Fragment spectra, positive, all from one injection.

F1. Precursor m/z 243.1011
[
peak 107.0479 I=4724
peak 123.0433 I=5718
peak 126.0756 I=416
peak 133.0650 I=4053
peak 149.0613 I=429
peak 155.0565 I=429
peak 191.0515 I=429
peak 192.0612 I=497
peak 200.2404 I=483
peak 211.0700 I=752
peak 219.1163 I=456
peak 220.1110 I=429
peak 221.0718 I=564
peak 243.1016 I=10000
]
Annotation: Ion formula C15H15O3+; adduct and structure open. (p = 1.00). It comes off at 4.3 min.
Ranked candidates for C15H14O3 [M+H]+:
- 0.25 Equol, Oc1ccc(C2COc3cc(O)ccc3C2)cc1
- 0.05 3-(3-hydroxyphenyl)-3,4-dihydro-2H-1-benzopyran-7-ol, Oc1cccc(C2COc3cc(O)ccc3C2)c1
- 0.03 4-[3-(2-hydroxyphenyl)prop-1-enyl]benzene-1,3-diol, Oc1ccc(C=CCc2ccccc2O)c(O)c1
- 0.67 not listed
Annotated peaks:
- 123.0433 C7H7O2+
- 133.0650 C9H9O+
- 243.1016 precursor

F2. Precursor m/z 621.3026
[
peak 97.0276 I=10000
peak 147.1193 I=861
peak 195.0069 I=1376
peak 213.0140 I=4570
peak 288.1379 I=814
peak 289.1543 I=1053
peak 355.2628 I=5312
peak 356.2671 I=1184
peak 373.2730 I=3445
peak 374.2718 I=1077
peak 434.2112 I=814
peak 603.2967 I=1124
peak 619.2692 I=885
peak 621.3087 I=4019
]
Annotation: No confident match or formula. It comes off at 4.4 min.

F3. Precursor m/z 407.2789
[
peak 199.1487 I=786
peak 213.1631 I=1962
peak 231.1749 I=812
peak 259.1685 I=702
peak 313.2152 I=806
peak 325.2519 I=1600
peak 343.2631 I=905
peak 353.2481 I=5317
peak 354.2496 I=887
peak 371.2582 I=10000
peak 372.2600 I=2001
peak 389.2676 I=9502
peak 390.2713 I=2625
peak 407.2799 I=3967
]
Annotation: Ion formula C24H39O5+; adduct and structure open. (p = 1.00). It comes off at 4.5 min.
Annotated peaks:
- 199.1487 C15H19+
- 213.1631 C16H21+
- 231.1749 C16H23O+
- 259.1685 C17H23O2+
- 313.2152 C21H29O2+
- 325.2519 C23H33O+
- 343.2631 C23H35O2+
- 353.2481 C24H33O2+
- 371.2582 C24H35O3+
- 389.2676 C24H37O4+
- 407.2799 precursor

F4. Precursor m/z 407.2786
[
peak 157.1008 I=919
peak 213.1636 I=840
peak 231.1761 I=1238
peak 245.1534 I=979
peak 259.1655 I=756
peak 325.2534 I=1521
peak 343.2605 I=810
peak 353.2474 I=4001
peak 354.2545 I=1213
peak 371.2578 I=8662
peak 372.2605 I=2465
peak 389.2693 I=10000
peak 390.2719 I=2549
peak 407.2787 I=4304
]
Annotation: Ion formula C24H39O5+; adduct and structure open. (p = 1.00). It comes off at 4.5 min.
Annotated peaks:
- 157.1008 C12H13+
- 213.1636 C16H21+
- 245.1534 C16H21O2+
- 325.2534 C23H33O+
- 353.2474 C24H33O2+
- 354.2545 C24H34O2+•
- 371.2578 C24H35O3+
- 389.2693 C24H37O4+
- 407.2787 precursor

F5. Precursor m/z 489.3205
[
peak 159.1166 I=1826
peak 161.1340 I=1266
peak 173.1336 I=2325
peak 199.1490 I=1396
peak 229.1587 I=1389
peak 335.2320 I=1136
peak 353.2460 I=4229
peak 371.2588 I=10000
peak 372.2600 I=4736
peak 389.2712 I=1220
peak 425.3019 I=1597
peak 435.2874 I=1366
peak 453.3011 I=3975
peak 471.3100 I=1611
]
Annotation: Ion formula C29H45O6+; adduct and structure open. (p = 0.98). It comes off at 4.5 min.
Annotated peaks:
- 159.1166 C12H15+
- 199.1490 C15H19+
- 229.1587 C16H21O+
- 353.2460 C24H33O2+
- 371.2588 C24H35O3+
- 435.2874 C29H39O3+
- 453.3011 C29H41O4+
- 471.3100 C29H43O5+

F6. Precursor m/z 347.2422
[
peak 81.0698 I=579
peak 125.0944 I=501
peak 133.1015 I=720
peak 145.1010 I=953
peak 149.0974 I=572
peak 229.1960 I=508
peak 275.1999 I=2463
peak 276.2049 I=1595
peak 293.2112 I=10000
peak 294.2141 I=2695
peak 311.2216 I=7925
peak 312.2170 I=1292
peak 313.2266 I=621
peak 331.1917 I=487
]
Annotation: Likely formula C18H34O6 ([M+H]+, ion C18H35O6+). (p = 0.94). It comes off at 4.6 min.
Ranked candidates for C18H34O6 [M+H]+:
- 0.46 Phloionic acid, O=C(O)CCCCCCCC(O)C(O)CCCCCCCC(=O)O
- 0.03 13-(2,3-dihydroxycyclopentyl)-6,7-dihydroxytridecanoic acid, O=C(O)CCCCC(O)C(O)CCCCCCC1CCC(O)C1O
- 0.51 not listed
Annotated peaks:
- 81.0698 C6H9+
- 133.1015 C10H13+
- 145.1010 C11H13+
- 229.1960 C17H25+
- 275.1999 C18H27O2+
- 293.2112 C18H29O3+
- 311.2216 C18H31O4+

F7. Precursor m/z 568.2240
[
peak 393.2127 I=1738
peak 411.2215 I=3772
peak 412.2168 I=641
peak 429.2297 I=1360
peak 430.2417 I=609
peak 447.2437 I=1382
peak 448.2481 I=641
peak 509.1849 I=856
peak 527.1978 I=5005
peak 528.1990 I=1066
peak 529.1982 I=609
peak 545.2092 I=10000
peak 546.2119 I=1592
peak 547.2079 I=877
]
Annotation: Unassigned. It comes off at 4.6 min.

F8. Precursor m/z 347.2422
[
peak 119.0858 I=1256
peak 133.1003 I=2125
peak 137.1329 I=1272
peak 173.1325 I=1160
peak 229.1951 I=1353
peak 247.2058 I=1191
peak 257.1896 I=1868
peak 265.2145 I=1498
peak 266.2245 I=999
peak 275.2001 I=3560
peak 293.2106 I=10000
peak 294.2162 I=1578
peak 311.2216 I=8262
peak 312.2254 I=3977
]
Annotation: Likely formula C18H34O6 ([M+H]+, ion C18H35O6+). (p = 0.94). It comes off at 4.6 min.
Ranked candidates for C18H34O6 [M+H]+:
- 0.46 Phloionic acid, O=C(O)CCCCCCCC(O)C(O)CCCCCCCC(=O)O
- 0.03 13-(2,3-dihydroxycyclopentyl)-6,7-dihydroxytridecanoic acid, O=C(O)CCCCC(O)C(O)CCCCCCC1CCC(O)C1O
- 0.51 not listed
Annotated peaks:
- 119.0858 C9H11+
- 133.1003 C10H13+
- 137.1329 C10H17+
- 173.1325 C13H17+
- 229.1951 C17H25+
- 247.2058 C17H27O+
- 257.1896 C18H25O+
- 275.2001 C18H27O2+
- 293.2106 C18H29O3+
- 311.2216 C18H31O4+

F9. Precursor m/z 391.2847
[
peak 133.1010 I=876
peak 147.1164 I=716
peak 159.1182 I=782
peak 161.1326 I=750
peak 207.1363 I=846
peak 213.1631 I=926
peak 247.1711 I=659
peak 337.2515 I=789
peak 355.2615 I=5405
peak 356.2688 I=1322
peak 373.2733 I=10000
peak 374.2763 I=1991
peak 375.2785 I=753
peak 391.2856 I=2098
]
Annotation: Ion formula C24H39O4+; adduct and structure open. (p = 1.00). It comes off at 4.8 min.
Annotated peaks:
- 133.1010 C10H13+
- 147.1164 C11H15+
- 161.1326 C12H17+
- 213.1631 C16H21+
- 337.2515 C24H33O+
- 355.2615 C24H35O2+
- 373.2733 C24H37O3+
- 391.2856 precursor

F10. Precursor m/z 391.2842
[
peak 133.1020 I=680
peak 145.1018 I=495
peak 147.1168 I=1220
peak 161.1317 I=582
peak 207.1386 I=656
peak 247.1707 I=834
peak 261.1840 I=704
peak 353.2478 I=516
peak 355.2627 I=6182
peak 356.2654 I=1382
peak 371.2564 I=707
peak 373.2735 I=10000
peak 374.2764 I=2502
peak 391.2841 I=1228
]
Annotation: Ion formula C24H39O4+; adduct and structure open. (p = 1.00). It comes off at 4.8 min.
Annotated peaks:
- 133.1020 C10H13+
- 145.1018 C11H13+
- 147.1168 C11H15+
- 161.1317 C12H17+
- 207.1386 C13H19O2+
- 261.1840 C17H25O2+
- 355.2627 C24H35O2+
- 373.2735 C24H37O3+
- 391.2841 precursor

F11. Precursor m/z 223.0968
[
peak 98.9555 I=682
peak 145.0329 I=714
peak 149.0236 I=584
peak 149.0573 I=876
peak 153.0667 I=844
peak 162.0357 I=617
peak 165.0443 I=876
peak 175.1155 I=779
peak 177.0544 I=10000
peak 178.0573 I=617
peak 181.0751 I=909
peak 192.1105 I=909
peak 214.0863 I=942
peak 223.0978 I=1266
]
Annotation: Likely formula C12H14O4 ([M+H]+, ion C12H15O4+). (p = 0.93). It comes off at 4.8 min.
Annotated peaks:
- 149.0236 C8H5O3+
- 177.0544 C10H9O3+
- 223.0978 precursor

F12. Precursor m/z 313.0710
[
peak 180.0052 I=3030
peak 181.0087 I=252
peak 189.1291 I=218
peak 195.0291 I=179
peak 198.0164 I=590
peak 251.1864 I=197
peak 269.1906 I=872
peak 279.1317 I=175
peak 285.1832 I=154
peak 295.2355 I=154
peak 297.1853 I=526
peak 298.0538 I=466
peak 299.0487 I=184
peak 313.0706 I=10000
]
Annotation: Ion formula C17H13O6+; adduct and structure open. (p = 0.91). It comes off at 4.8 min.
Ranked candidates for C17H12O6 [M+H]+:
- 0.10 Irisone A, COc1ccccc1-c1coc2cc3c(c(O)c2c1=O)OCO3
- 0.09 Betavulgarin, COc1c2c(cc3occ(-c4ccccc4O)c(=O)c13)OCO2
- 0.07 COc1ccc(-c2coc3cc(C(=O)O)cc(O)c3c2=O)cc1
- 0.04 COc1c2c(cc3c(=O)c(-c4ccc(O)cc4)coc13)OCO2
- 0.70 not listed
Annotated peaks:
- 195.0291 C9H7O5+
- 198.0164 C8H6O6+•
- 313.0706 precursor

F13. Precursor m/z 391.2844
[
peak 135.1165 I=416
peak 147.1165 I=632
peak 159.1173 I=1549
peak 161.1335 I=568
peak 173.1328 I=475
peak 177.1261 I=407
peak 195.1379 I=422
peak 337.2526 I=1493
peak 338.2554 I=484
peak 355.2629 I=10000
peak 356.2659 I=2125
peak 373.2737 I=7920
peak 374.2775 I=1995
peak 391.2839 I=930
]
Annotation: Ion formula C24H39O4+; adduct and structure open. (p = 1.00). It comes off at 5.0 min.
Annotated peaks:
- 135.1165 C10H15+
- 147.1165 C11H15+
- 159.1173 C12H15+
- 173.1328 C13H17+
- 195.1379 C12H19O2+
- 337.2526 C24H33O+
- 355.2629 C24H35O2+
- 373.2737 C24H37O3+
- 391.2839 precursor

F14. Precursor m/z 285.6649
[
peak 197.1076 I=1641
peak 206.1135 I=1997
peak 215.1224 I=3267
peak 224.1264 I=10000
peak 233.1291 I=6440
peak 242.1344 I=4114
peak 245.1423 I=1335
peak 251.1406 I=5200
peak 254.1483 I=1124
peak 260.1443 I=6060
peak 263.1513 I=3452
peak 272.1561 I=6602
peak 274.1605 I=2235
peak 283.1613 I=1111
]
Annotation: Unassigned. It comes off at 5.0 min.

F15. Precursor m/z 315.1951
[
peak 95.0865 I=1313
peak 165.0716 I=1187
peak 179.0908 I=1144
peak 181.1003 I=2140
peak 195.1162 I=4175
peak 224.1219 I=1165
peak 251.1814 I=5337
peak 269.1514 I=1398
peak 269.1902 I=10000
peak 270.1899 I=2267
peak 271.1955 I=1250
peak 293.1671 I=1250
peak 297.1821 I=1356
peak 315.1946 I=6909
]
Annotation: Ion formula C20H27O3+; adduct and structure open. (p = 1.00). It comes off at 5.1 min.
Ranked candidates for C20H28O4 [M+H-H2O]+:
- 0.11 CC(C)(O)c1ccc2c(c1)C(O)CC1C(C)(C(=O)O)CCCC21C
- 0.04 1beta,7beta-Dihydroxydehydroabietic acid, CC(C)c1ccc2c(c1)C(O)CC1C(C)(C(=O)O)CCC(O)C21C
- 0.85 not listed
Annotated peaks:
- 95.0865 C7H11+
- 181.1003 C14H13+
- 195.1162 C15H15+
- 269.1902 C19H25O+
- 315.1946 precursor

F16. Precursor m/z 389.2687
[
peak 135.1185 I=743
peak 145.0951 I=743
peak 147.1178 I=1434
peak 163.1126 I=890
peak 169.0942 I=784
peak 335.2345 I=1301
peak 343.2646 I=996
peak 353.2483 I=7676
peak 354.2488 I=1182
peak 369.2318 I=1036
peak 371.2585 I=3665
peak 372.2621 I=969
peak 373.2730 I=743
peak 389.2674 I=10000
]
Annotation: Ion formula C24H37O4+; adduct and structure open. (p = 1.00). It comes off at 5.5 min.
Ranked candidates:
- 0.07 3,12-Diketocholanic acid, CC(CCC(=O)O)C1CCC2C3CCC4CC(=O)CCC4(C)C3CC(=O)C12C as [M+H]+
- 0.05 CC(CCC(=O)O)C1CCC2C3C(O)C(O)C4CC(O)CCC4(C)C3CC(O)C12C as [M+H-2H2O]+
- 0.05 7-Ketodeoxycholic acid, CC(CCC(=O)O)C1CCC2C3C(=O)CC4CC(O)CCC4(C)C3CC(O)C12C as [M+H-H2O]+
- 0.83 not listed
Annotated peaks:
- 147.1178 C11H15+
- 163.1126 C11H15O+
- 343.2646 C23H35O2+
- 353.2483 C24H33O2+
- 371.2585 C24H35O3+
- 389.2674 precursor

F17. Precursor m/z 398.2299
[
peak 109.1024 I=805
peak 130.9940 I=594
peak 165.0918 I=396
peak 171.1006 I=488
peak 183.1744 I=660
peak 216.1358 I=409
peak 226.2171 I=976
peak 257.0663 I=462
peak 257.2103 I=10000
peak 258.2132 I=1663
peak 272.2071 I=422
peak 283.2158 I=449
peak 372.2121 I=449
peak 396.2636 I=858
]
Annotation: Fragments are those of a lysophosphatidylethanolamine. Mass fits LPE 12:0, C17H36NO7P, as [M+H]+. It comes off at 5.6 min.
Annotated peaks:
- 171.1006 C9H15O3+
- 183.1744 C12H23O+
- 226.2171 C14H28NO+
- 257.2103 C15H29O3+

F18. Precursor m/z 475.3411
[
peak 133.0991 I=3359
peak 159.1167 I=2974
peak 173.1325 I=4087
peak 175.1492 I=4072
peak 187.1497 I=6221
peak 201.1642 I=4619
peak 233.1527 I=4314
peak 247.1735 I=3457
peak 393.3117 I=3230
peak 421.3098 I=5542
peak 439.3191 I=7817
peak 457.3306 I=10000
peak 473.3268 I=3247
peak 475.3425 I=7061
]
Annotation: Likely formula C29H46O5 ([M+H]+, ion C29H47O5+). (p = 0.95). It comes off at 5.6 min.
Annotated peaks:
- 159.1167 C12H15+
- 173.1325 C13H17+
- 201.1642 C15H21+
- 233.1527 C15H21O2+
- 421.3098 C29H41O2+
- 439.3191 C29H43O3+
- 457.3306 C29H45O4+
- 475.3425 precursor

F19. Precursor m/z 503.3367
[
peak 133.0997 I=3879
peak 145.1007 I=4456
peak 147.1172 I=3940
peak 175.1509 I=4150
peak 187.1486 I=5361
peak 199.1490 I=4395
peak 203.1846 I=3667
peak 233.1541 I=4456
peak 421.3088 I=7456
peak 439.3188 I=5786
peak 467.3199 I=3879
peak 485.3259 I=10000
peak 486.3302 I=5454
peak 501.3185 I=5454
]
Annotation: Ion formula C30H47O6+; adduct and structure open. (p = 1.00). It comes off at 5.6 min.
Annotated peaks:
- 145.1007 C11H13+
- 147.1172 C11H15+
- 187.1486 C14H19+
- 199.1490 C15H19+
- 233.1541 C15H21O2+
- 421.3088 C29H41O2+
- 439.3188 C29H43O3+
- 485.3259 C30H45O5+

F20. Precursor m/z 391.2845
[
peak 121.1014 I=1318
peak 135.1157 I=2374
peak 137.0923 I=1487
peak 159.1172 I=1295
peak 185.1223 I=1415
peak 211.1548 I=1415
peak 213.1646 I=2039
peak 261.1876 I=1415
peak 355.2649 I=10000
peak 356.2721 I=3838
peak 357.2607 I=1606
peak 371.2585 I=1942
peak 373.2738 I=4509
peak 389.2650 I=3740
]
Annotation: Ion formula C24H39O4+; adduct and structure open. (p = 1.00). It comes off at 5.6 min.
Annotated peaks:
- 121.1014 C9H13+
- 159.1172 C12H15+
- 213.1646 C16H21+
- 355.2649 C24H35O2+
- 356.2721 C24H36O2+•
- 373.2738 C24H37O3+

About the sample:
Sample origin: Mus musculus
Mass spectrometer: maXis
Preparation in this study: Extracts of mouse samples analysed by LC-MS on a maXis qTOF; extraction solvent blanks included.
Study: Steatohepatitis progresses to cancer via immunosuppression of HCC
